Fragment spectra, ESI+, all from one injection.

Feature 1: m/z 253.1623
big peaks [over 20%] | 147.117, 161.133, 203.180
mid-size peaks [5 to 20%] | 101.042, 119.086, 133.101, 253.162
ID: Ion formula probably C15H25OS+. Estimated probability 0.75. It comes off at 596 s.
Peaks:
- m/z 101.042 C5H9S+
- m/z 119.086 C9H11+
- m/z 133.101 C10H13+
- m/z 147.117 C11H15+
- m/z 161.133 C12H17+ (loss of C3H8OS)
- m/z 203.180 C15H23+ (loss of H2OS)
- m/z 253.162 precursor

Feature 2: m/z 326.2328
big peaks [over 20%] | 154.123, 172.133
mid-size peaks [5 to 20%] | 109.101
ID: Composition C18H32NO4+; not identified further. Estimated probability 1.00. It comes off at 534 s.
Peaks:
- m/z 109.101 C8H13+
- m/z 154.123 C9H16NO+
- m/z 172.133 C9H18NO2+

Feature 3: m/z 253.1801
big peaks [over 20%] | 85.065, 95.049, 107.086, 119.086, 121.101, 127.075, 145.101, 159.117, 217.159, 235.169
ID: Composition C15H25O3+; not identified further. Estimated probability 1.00. It comes off at 536 s.
Peaks:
- m/z 85.065 C5H9O+
- m/z 95.049 C6H7O+
- m/z 107.086 C8H11+
- m/z 119.086 C9H11+
- m/z 121.101 C9H13+
- m/z 127.075 C7H11O2+
- m/z 159.117 C12H15+ (loss of C3H10O3)
- m/z 217.159 C15H21O+ (loss of 2 H2O)
- m/z 235.169 C15H23O2+ (loss of H2O)

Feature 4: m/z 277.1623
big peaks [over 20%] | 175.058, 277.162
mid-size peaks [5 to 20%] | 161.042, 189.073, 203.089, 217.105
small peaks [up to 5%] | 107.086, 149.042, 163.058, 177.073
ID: Composition C17H25OS+; not identified further. Estimated probability 0.91. It comes off at 616 s.
Peaks:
- m/z 107.086 C8H11+
- m/z 149.042 C9H9S+
- m/z 161.042 C10H9S+
- m/z 163.058 C10H11S+
- m/z 175.058 C11H11S+
- m/z 177.073 C11H13S+
- m/z 189.073 C12H13S+ (loss of C5H12O)
- m/z 203.089 C13H15S+ (loss of C4H10O)
- m/z 217.105 C14H17S+ (loss of C3H8O)
- m/z 277.162 precursor

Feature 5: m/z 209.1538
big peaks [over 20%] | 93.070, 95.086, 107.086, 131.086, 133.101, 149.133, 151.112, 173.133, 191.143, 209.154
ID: Composition C13H21O2+; not identified further. Estimated probability 1.00. It comes off at 539 s.
Peaks:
- m/z 93.070 C7H9+
- m/z 95.086 C7H11+
- m/z 107.086 C8H11+
- m/z 131.086 C10H11+ (loss of C3H10O2)
- m/z 133.101 C10H13+ (loss of C3H8O2)
- m/z 149.133 C11H17+ (loss of C2H4O2)
- m/z 151.112 C10H15O+ (loss of C3H6O)
- m/z 173.133 C13H17+ (loss of 2 H2O)
- m/z 191.143 C13H19O+ (loss of H2O)
- m/z 209.154 precursor

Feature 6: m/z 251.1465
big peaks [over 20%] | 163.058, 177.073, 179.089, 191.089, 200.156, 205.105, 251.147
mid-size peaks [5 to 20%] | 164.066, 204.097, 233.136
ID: Ion formula probably C15H23OS+. Estimated probability 0.87. It comes off at 569 s.
Peaks:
- m/z 163.058 C10H11S+ (loss of C5H12O)
- m/z 164.066 C10H12S+•
- m/z 177.073 C11H13S+ (loss of C4H10O)
- m/z 179.089 C11H15S+ (loss of C4H8O)
- m/z 191.089 C12H15S+ (loss of C3H8O)
- m/z 200.156 C15H20+•
- m/z 204.097 C13H16S+•
- m/z 205.105 C13H17S+ (loss of C2H6O)
- m/z 233.136 C15H21S+ (loss of H2O)
- m/z 251.147 precursor

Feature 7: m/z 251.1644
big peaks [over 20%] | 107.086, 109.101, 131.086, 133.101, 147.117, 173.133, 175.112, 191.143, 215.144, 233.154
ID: Level 3: related to the [M+H-H2O]+ ion of 5-hydroxyculmorin, CC1(C)C(O)CCC2(C)C3C(O)CC2(C)C(O)C31, with +O -H2 (+13.9793 Da). Ion formula C15H23O3+. Suggests CH2 oxidized to a carbonyl. The link is tentative. It comes off at 524 s.
Peaks:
- m/z 107.086 C8H11+
- m/z 109.101 C8H13+
- m/z 131.086 C10H11+
- m/z 133.101 C10H13+
- m/z 147.117 C11H15+
- m/z 173.133 C13H17+ (loss of C2H6O3)
- m/z 175.112 C12H15O+ (loss of C3H8O2)
- m/z 191.143 C13H19O+ (loss of C2H4O2)
- m/z 215.144 C15H19O+ (loss of 2 H2O)
- m/z 233.154 C15H21O2+ (loss of H2O)

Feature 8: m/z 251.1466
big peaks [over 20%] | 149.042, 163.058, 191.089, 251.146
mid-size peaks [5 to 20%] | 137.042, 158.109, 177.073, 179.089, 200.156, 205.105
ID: Composition C15H23OS+; not identified further. Estimated probability 0.91. It comes off at 575 s.
Peaks:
- m/z 137.042 C8H9S+
- m/z 149.042 C9H9S+
- m/z 158.109 C12H14+•
- m/z 163.058 C10H11S+ (loss of C5H12O)
- m/z 177.073 C11H13S+ (loss of C4H10O)
- m/z 179.089 C11H15S+ (loss of C4H8O)
- m/z 191.089 C12H15S+ (loss of C3H8O)
- m/z 200.156 C15H20+•
- m/z 205.105 C13H17S+ (loss of C2H6O)
- m/z 251.146 precursor

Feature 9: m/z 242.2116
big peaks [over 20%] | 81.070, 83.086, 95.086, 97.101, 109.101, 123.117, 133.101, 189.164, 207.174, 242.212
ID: Composition C14H28NO2+; not identified further. Estimated probability 1.00. It comes off at 592 s.
Peaks:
- m/z 81.070 C6H9+
- m/z 83.086 C6H11+
- m/z 95.086 C7H11+
- m/z 97.101 C7H13+
- m/z 109.101 C8H13+
- m/z 123.117 C9H15+
- m/z 133.101 C10H13+
- m/z 189.164 C14H21+ (loss of 2 H2O + NH3)
- m/z 207.174 C14H23O+ (loss of H2O + NH3)
- m/z 242.212 precursor

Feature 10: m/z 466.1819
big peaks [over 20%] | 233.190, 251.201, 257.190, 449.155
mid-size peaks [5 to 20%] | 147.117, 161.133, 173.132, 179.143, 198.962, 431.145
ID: Level 4: C21H28N3O9+. It comes off at 639 s.
Peaks:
- m/z 147.117 C11H15+
- m/z 161.133 C12H17+
- m/z 173.132 C13H17+
- m/z 179.143 C12H19O+
- m/z 233.190 C16H25O+
- m/z 257.190 C18H25O+
- m/z 431.145 C21H23N2O8+ (loss of H2O + NH3)
- m/z 449.155 C21H25N2O9+ (loss of NH3)

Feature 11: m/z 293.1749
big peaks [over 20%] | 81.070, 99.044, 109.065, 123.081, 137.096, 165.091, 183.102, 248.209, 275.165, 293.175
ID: Composition C17H25O4+; not identified further. Estimated probability 0.98. It comes off at 542 s.
Peaks:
- m/z 81.070 C6H9+
- m/z 99.044 C5H7O2+
- m/z 109.065 C7H9O+
- m/z 137.096 C9H13O+
- m/z 165.091 C10H13O2+
- m/z 183.102 C10H15O3+
- m/z 275.165 C17H23O3+ (loss of H2O)
- m/z 293.175 precursor

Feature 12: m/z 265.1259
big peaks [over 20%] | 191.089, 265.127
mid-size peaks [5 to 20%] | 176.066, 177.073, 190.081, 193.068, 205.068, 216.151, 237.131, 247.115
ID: Ion formula probably C15H21O2S+. Estimated probability 0.73. It comes off at 555 s.
Peaks:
- m/z 176.066 C11H12S+•
- m/z 177.073 C11H13S+ (loss of C4H8O2)
- m/z 190.081 C12H14S+•
- m/z 191.089 C12H15S+ (loss of C3H6O2)
- m/z 193.068 C11H13OS+ (loss of C4H8O)
- m/z 205.068 C12H13OS+ (loss of C3H8O)
- m/z 216.151 C15H20O+•
- m/z 237.131 C14H21OS+ (loss of CO)
- m/z 247.115 C15H19OS+ (loss of H2O)
- m/z 265.127 precursor

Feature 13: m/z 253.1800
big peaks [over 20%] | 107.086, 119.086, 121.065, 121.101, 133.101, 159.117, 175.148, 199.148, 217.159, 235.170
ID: Likely formula C15H24O3 ([M+H]+, ion C15H25O3+). Estimated probability 0.85. It comes off at 530 s.
Possible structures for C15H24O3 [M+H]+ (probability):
- 7-methylidene-10-oxo-4-propan-2-ylundec-5-enoic acid, C=C(C=CC(CCC(=O)O)C(C)C)CCC(C)=O: 8%
- tricinonoic acid, C=C(C=CC(CCC(C)=O)C(C)C)CCC(=O)O: 8%
- other: 84%
Peaks:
- m/z 107.086 C8H11+
- m/z 119.086 C9H11+
- m/z 121.065 C8H9O+
- m/z 121.101 C9H13+
- m/z 133.101 C10H13+
- m/z 159.117 C12H15+ (loss of C3H10O3)
- m/z 175.148 C13H19+ (loss of C2H6O3)
- m/z 199.148 C15H19+ (loss of 3 H2O)
- m/z 217.159 C15H21O+ (loss of 2 H2O)
- m/z 235.170 C15H23O2+ (loss of H2O)

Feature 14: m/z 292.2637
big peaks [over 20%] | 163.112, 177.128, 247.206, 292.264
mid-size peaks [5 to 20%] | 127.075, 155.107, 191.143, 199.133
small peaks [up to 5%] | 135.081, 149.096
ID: Composition C19H34NO+; not identified further. Class: Benzene and substituted derivatives. Estimated probability 1.00. It comes off at 530 s.
Peaks:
- m/z 135.081 C9H11O+
- m/z 149.096 C10H13O+
- m/z 163.112 C11H15O+
- m/z 177.128 C12H17O+
- m/z 191.143 C13H19O+
- m/z 247.206 C17H27O+ (loss of C2H7N)
- m/z 292.264 precursor

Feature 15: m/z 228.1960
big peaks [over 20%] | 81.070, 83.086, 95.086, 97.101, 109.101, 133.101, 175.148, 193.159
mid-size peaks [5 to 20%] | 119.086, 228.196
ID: Composition C13H26NO2+; not identified further. Estimated probability 1.00. It comes off at 571 s.
Peaks:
- m/z 81.070 C6H9+
- m/z 83.086 C6H11+
- m/z 95.086 C7H11+
- m/z 97.101 C7H13+
- m/z 109.101 C8H13+
- m/z 119.086 C9H11+
- m/z 133.101 C10H13+ (loss of C3H13NO2)
- m/z 175.148 C13H19+ (loss of 2 H2O + NH3)
- m/z 193.159 C13H21O+ (loss of H2O + NH3)
- m/z 228.196 precursor

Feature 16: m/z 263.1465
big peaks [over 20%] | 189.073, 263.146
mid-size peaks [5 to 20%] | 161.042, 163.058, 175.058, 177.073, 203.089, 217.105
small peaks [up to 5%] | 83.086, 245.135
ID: Composition C16H23OS+; not identified further. Estimated probability 0.91. It comes off at 589 s.
Peaks:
- m/z 83.086 C6H11+
- m/z 161.042 C10H9S+
- m/z 163.058 C10H11S+
- m/z 175.058 C11H11S+ (loss of C5H12O)
- m/z 177.073 C11H13S+ (loss of C5H10O)
- m/z 189.073 C12H13S+ (loss of C4H10O)
- m/z 203.089 C13H15S+ (loss of C3H8O)
- m/z 217.105 C14H17S+ (loss of C2H6O)
- m/z 263.146 precursor

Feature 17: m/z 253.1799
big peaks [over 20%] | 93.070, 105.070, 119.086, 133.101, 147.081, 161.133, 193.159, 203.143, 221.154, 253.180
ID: Composition C15H25O3+; not identified further. Estimated probability 1.00. It comes off at 618 s.
Peaks:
- m/z 93.070 C7H9+
- m/z 105.070 C8H9+
- m/z 119.086 C9H11+
- m/z 133.101 C10H13+
- m/z 161.133 C12H17+ (loss of C3H8O3)
- m/z 193.159 C13H21O+ (loss of C2H4O2)
- m/z 203.143 C14H19O+ (loss of CH6O2)
- m/z 221.154 C14H21O2+ (loss of CH4O)
- m/z 253.180 precursor

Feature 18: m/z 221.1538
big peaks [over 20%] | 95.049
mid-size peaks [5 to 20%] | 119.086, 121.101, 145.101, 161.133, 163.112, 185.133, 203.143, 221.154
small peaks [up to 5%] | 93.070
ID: Composition C14H21O2+; not identified further. Estimated probability 1.00. It comes off at 541 s.
Peaks:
- m/z 93.070 C7H9+
- m/z 95.049 C6H7O+
- m/z 119.086 C9H11+
- m/z 121.101 C9H13+
- m/z 145.101 C11H13+ (loss of C3H8O2)
- m/z 161.133 C12H17+ (loss of C2H4O2)
- m/z 163.112 C11H15O+ (loss of C3H6O)
- m/z 185.133 C14H17+ (loss of 2 H2O)
- m/z 203.143 C14H19O+ (loss of H2O)
- m/z 221.154 precursor

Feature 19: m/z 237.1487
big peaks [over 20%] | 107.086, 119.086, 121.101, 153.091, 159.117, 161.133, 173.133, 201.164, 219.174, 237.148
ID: Composition C14H21O3+; not identified further. Estimated probability 1.00. It comes off at 603 s.
Peaks:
- m/z 107.086 C8H11+
- m/z 119.086 C9H11+
- m/z 121.101 C9H13+
- m/z 153.091 C9H13O2+ (loss of C5H8O)
- m/z 159.117 C12H15+ (loss of C2H6O3)
- m/z 161.133 C12H17+ (loss of C2H4O3)
- m/z 173.133 C13H17+ (loss of CH2O2 + H2O)
- m/z 237.148 precursor

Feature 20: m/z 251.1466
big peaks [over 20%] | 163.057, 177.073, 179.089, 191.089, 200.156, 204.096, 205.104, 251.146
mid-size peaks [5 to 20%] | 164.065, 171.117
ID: Ion formula probably C15H23OS+. Estimated probability 0.87. It comes off at 563 s.
Peaks:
- m/z 163.057 C10H11S+ (loss of C5H12O)
- m/z 164.065 C10H12S+•
- m/z 171.117 C13H15+ (loss of C2H8OS)
- m/z 177.073 C11H13S+ (loss of C4H10O)
- m/z 179.089 C11H15S+ (loss of C4H8O)
- m/z 191.089 C12H15S+ (loss of C3H8O)
- m/z 200.156 C15H20+•
- m/z 204.096 C13H16S+•
- m/z 205.104 C13H17S+ (loss of C2H6O)
- m/z 251.146 precursor

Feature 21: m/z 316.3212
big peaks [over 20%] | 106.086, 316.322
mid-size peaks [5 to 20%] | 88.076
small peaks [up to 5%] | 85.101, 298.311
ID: Composition C19H42NO2+; not identified further. Estimated probability 1.00. It comes off at 579 s.
Peaks:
- m/z 85.101 C6H13+
- m/z 298.311 C19H40NO+ (loss of H2O)
- m/z 316.322 precursor

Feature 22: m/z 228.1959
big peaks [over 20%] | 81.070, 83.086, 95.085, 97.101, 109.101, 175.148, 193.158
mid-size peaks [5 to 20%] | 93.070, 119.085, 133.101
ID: Composition C13H26NO2+; not identified further. Class: Fatty Acyls. Estimated probability 1.00. It comes off at 564 s.
Peaks:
- m/z 81.070 C6H9+
- m/z 83.086 C6H11+
- m/z 93.070 C7H9+
- m/z 95.085 C7H11+
- m/z 97.101 C7H13+
- m/z 109.101 C8H13+
- m/z 119.085 C9H11+
- m/z 133.101 C10H13+ (loss of C3H13NO2)
- m/z 175.148 C13H19+ (loss of 2 H2O + NH3)
- m/z 193.158 C13H21O+ (loss of H2O + NH3)

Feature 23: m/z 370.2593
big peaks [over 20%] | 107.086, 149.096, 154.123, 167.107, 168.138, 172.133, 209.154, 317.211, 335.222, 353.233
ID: Composition C20H36NO5+; not identified further. Estimated probability 1.00. It comes off at 556 s.
Peaks:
- m/z 107.086 C8H11+
- m/z 149.096 C10H13O+
- m/z 154.123 C9H16NO+
- m/z 167.107 C10H15O2+
- m/z 168.138 C10H18NO+
- m/z 172.133 C9H18NO2+
- m/z 209.154 C13H21O2+
- m/z 317.211 C20H29O3+ (loss of 2 H2O + NH3)
- m/z 335.222 C20H31O4+ (loss of H2O + NH3)
- m/z 353.233 C20H33O5+ (loss of NH3)

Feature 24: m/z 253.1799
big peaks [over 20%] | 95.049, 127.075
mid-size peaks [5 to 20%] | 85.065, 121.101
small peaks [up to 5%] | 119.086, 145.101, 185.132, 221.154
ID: Composition C15H25O3+; not identified further. Estimated probability 1.00. It comes off at 542 s.
Peaks:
- m/z 85.065 C5H9O+
- m/z 95.049 C6H7O+
- m/z 119.086 C9H11+
- m/z 121.101 C9H13+
- m/z 127.075 C7H11O2+
- m/z 185.132 C14H17+ (loss of CH8O3)
- m/z 221.154 C14H21O2+ (loss of CH4O)

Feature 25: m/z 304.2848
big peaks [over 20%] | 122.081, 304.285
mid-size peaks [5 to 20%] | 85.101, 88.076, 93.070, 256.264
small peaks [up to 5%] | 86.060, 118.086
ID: Composition C17H38NO3+; not identified further. Class: Organonitrogen compounds. Estimated probability 0.96. It comes off at 522 s.
Peaks:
- m/z 85.101 C6H13+
- m/z 86.060 C4H8NO+
- m/z 88.076 C4H10NO+
- m/z 93.070 C7H9+
- m/z 118.086 C5H12NO2+
- m/z 122.081 C4H12NO3+
- m/z 256.264 C16H34NO+ (loss of CH4O2)
- m/z 304.285 precursor

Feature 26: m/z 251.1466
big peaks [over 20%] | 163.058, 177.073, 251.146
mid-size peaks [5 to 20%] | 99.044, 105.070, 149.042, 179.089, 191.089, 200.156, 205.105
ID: Ion formula probably C15H23OS+. Estimated probability 0.76. It comes off at 589 s.
Peaks:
- m/z 105.070 C8H9+
- m/z 149.042 C9H9S+
- m/z 163.058 C10H11S+ (loss of C5H12O)
- m/z 177.073 C11H13S+ (loss of C4H10O)
- m/z 179.089 C11H15S+ (loss of C4H8O)
- m/z 191.089 C12H15S+ (loss of C3H8O)
- m/z 200.156 C15H20+•
- m/z 205.105 C13H17S+ (loss of C2H6O)
- m/z 251.146 precursor

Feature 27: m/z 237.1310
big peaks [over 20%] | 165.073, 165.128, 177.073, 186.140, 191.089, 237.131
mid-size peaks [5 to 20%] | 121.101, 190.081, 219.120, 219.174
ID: Composition C14H21OS+; not identified further. Estimated probability 0.97. It comes off at 523 s.
Peaks:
- m/z 121.101 C9H13+
- m/z 165.073 C10H13S+ (loss of C4H8O)
- m/z 165.128 C11H17O+ (loss of C3H4S)
- m/z 177.073 C11H13S+ (loss of C3H8O)
- m/z 186.140 C14H18+•
- m/z 190.081 C12H14S+•
- m/z 191.089 C12H15S+ (loss of C2H6O)
- m/z 219.120 C14H19S+ (loss of H2O)
- m/z 237.131 precursor

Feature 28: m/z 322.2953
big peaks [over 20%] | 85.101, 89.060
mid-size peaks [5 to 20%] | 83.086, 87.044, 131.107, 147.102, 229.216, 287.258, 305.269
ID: Likely formula C17H36O4 ([M+NH4]+, ion C17H40NO4+). Class: Organooxygen compounds. Estimated probability 0.99. It comes off at 641 s.
Possible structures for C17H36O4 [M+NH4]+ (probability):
- CCCCCCCCCCOCCOCCOCC(C)O (in silico): 16%
- other: 84%
Peaks:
- m/z 83.086 C6H11+
- m/z 85.101 C6H13+
- m/z 87.044 C4H7O2+
- m/z 131.107 C7H15O2+
- m/z 147.102 C7H15O3+
- m/z 229.216 C14H29O2+ (loss of C3H11NO2)
- m/z 287.258 C17H35O3+ (loss of H2O + NH3)
- m/z 305.269 C17H37O4+ (loss of NH3)

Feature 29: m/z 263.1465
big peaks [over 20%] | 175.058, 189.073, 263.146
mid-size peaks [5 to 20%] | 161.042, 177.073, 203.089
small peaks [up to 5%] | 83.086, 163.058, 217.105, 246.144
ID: Composition C16H23OS+; not identified further. Estimated probability 0.91. It comes off at 582 s.
Peaks:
- m/z 83.086 C6H11+
- m/z 161.042 C10H9S+
- m/z 163.058 C10H11S+
- m/z 175.058 C11H11S+ (loss of C5H12O)
- m/z 177.073 C11H13S+ (loss of C5H10O)
- m/z 189.073 C12H13S+ (loss of C4H10O)
- m/z 203.089 C13H15S+ (loss of C3H8O)
- m/z 217.105 C14H17S+ (loss of C2H6O)
- m/z 246.144 C16H22S+•
- m/z 263.146 precursor

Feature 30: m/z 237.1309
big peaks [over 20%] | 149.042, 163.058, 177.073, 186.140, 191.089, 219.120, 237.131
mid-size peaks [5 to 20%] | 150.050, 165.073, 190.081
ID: Composition C14H21OS+; not identified further. Estimated probability 0.99. It comes off at 541 s.
Peaks:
- m/z 149.042 C9H9S+ (loss of C5H12O)
- m/z 150.050 C9H10S+•
- m/z 163.058 C10H11S+ (loss of C4H10O)
- m/z 165.073 C10H13S+ (loss of C4H8O)
- m/z 177.073 C11H13S+ (loss of C3H8O)
- m/z 186.140 C14H18+•
- m/z 190.081 C12H14S+•
- m/z 191.089 C12H15S+ (loss of C2H6O)
- m/z 219.120 C14H19S+ (loss of H2O)
- m/z 237.131 precursor

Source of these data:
Source given for the study: environmental samples
Acquired on: Q Exactive
Study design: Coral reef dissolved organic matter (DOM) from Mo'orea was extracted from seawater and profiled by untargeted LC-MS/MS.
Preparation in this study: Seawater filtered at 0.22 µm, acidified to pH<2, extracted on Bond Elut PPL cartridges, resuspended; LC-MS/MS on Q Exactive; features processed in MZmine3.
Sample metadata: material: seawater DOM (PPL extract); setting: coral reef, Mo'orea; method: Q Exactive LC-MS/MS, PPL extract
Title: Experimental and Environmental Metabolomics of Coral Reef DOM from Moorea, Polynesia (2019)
